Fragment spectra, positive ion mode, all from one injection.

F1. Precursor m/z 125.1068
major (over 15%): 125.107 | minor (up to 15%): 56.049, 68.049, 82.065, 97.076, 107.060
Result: Ion formula C7H13N2+; adduct and structure open. RT = 3.9 min CE 35.
Peak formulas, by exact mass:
- m/z 56.049 C3H6N+ (C4H7N lost)
- m/z 68.049 C4H6N+ (C3H7N lost)
- m/z 82.065 C5H8N+ (C2H5N lost)
- m/z 97.076 C5H9N2+ (C2H4 lost)
- m/z 125.107 C7H13N2+ precursor

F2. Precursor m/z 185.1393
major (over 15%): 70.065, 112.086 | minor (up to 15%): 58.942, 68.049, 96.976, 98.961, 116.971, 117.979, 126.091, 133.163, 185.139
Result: Ion formula C8H17N4O+; adduct and structure open. RT = 4.0 min CE 35.
Peak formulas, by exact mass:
- m/z 68.049 C4H6N+
- m/z 70.065 C4H8N+
- m/z 112.086 C5H10N3+ (C3H7NO lost)
- m/z 185.139 C8H17N4O+ precursor

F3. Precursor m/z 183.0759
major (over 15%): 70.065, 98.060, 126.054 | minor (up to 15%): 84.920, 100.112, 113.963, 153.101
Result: Ion formula C8H11N2O3+; adduct and structure open. RT = 4.0 min CE 35.
Peak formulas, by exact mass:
- m/z 70.065 C4H8N+
- m/z 98.060 C5H8NO+ (C3H3NO2 lost)
- m/z 126.054 C6H8NO2+ (C2H3NO lost)

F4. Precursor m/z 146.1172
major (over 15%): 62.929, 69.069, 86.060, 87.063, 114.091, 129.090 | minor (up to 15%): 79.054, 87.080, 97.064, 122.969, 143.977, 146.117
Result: Ion formula C7H16NO2+; adduct and structure open. RT = 4.0 min CE 35.
Peak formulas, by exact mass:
- m/z 69.069 C5H9+ (C2H7NO2 lost)
- m/z 79.054 C6H7+ (CH9NO2 lost)
- m/z 86.060 C4H8NO+ (C3H8O lost)
- m/z 87.080 C5H11O+ (C2H5NO lost)
- m/z 97.064 C6H9O+ (CH7NO lost)
- m/z 114.091 C6H12NO+ (CH4O lost)
- m/z 129.090 C7H13O2+ (NH3 lost)
- m/z 146.117 C7H16NO2+ precursor

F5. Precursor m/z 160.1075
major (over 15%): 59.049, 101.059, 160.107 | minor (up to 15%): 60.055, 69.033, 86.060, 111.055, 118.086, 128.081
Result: Likely formula C6H13N3O2 ([M+H]+, ion C6H14N3O2+). Likely class: Carboxylic acids and derivatives. RT = 4.1 min CE 35.
Peak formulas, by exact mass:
- m/z 59.049 C3H7O+
- m/z 86.060 C4H8NO+ (C2H6N2O lost)
- m/z 101.059 C5H9O2+ (CH5N3 lost)
- m/z 118.086 C5H12NO2+ (CH2N2 lost)
- m/z 128.081 C5H10N3O+ (CH4O lost)
- m/z 160.107 C6H14N3O2+ precursor
Ranked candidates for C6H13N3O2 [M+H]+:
- Guanidinobutyric acid methyl ester, COC(=O)CCCNC(=N)N 0.49
- none of these 0.51

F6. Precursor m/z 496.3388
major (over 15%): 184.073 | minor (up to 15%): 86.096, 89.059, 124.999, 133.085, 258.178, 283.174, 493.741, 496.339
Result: Ion formula C24H51NO7P+; adduct and structure open. Likely class: Glycerophospholipids. RT = 3.9 min CE 35.
Peak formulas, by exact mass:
- m/z 86.096 C5H12N+
- m/z 124.999 C2H6O4P+
- m/z 184.073 C5H15NO4P+
- m/z 496.339 C24H51NO7P+ precursor

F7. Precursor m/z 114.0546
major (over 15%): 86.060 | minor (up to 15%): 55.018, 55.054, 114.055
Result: Ion formula C5H8NO2+; adduct and structure open. RT = 4.1 min CE 35.
Peak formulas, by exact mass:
- m/z 55.018 C3H3O+ (C2H5NO lost)
- m/z 86.060 C4H8NO+ (CO lost)
- m/z 114.055 C5H8NO2+ precursor

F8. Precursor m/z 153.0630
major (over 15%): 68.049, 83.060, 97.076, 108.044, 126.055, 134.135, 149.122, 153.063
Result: Ion formula C5H10N2NaO2+; adduct and structure open. Another ion of the same compound would help confirm this. RT = 4.1 min CE 35.
Peak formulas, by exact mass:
- m/z 68.049 C4H6N+ (CH4NNaO2 lost)
- m/z 83.060 C4H7N2+ (CH3NaO2 lost)
- m/z 153.063 C5H10N2NaO2+ precursor

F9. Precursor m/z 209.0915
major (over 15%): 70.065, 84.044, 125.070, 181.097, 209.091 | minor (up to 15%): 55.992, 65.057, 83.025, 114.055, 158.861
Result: Ion formula C10H13N2O3+; adduct and structure open. RT = 3.9 min CE 35.
Peak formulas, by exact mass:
- m/z 70.065 C4H8N+
- m/z 84.044 C4H6NO+
- m/z 114.055 C5H8NO2+ (C5H5NO lost)
- m/z 125.070 C6H9N2O+ (C4H4O2 lost)
- m/z 181.097 C9H13N2O2+ (CO lost)
- m/z 209.091 C10H13N2O3+ precursor

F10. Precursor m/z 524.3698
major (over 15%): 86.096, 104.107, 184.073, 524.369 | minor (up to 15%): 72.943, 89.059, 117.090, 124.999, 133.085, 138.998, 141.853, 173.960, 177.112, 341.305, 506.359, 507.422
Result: Fragments are those of a lysophosphatidylcholine. Mass fits LPC 18:0, C26H54NO7P, as [M+H]+. RT = 4.0 min CE 35.
Peak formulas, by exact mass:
- m/z 86.096 C5H12N+
- m/z 104.107 C5H14NO+
- m/z 124.999 C2H6O4P+
- m/z 184.073 C5H15NO4P+
- m/z 506.359 C26H53NO6P+ (H2O lost)
- m/z 524.369 C26H55NO7P+ precursor

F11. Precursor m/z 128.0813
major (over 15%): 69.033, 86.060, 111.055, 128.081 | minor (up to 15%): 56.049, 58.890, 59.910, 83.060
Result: Ion formula C5H10N3O+; adduct and structure open. RT = 4.1 min CE 35.
Peak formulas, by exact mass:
- m/z 56.049 C3H6N+ (C2H4N2O lost)
- m/z 69.033 C4H5O+ (CH5N3 lost)
- m/z 83.060 C4H7N2+ (CH3NO lost)
- m/z 86.060 C4H8NO+ (CH2N2 lost)
- m/z 111.055 C5H7N2O+ (NH3 lost)
- m/z 128.081 C5H10N3O+ precursor
Ranked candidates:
- 4-guanidinobutanoic acid, NC(N)=NCCCC(=O)O as [M+H-H2O]+ 0.07
- NC1=NCCCC(=O)N1 as [M+H]+ (in silico) 0.04
- none of these 0.89

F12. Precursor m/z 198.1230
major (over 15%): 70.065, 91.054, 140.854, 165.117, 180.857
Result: Ion formula C9H16N3O2+; adduct and structure open. RT = 4.1 min CE 35.
Peak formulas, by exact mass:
- m/z 70.065 C4H8N+
- m/z 91.054 C7H7+

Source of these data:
Sample origin: Homo sapiens
Instrument: Obitrap ID-X Tribrid
Sample: time: 2-10 days (fresh, pre-placement); decomposition stage: Fresh; material: tibial bone; clinical group: deceased body donor; method: HILIC, positive ESI, metabolomics
Dataset: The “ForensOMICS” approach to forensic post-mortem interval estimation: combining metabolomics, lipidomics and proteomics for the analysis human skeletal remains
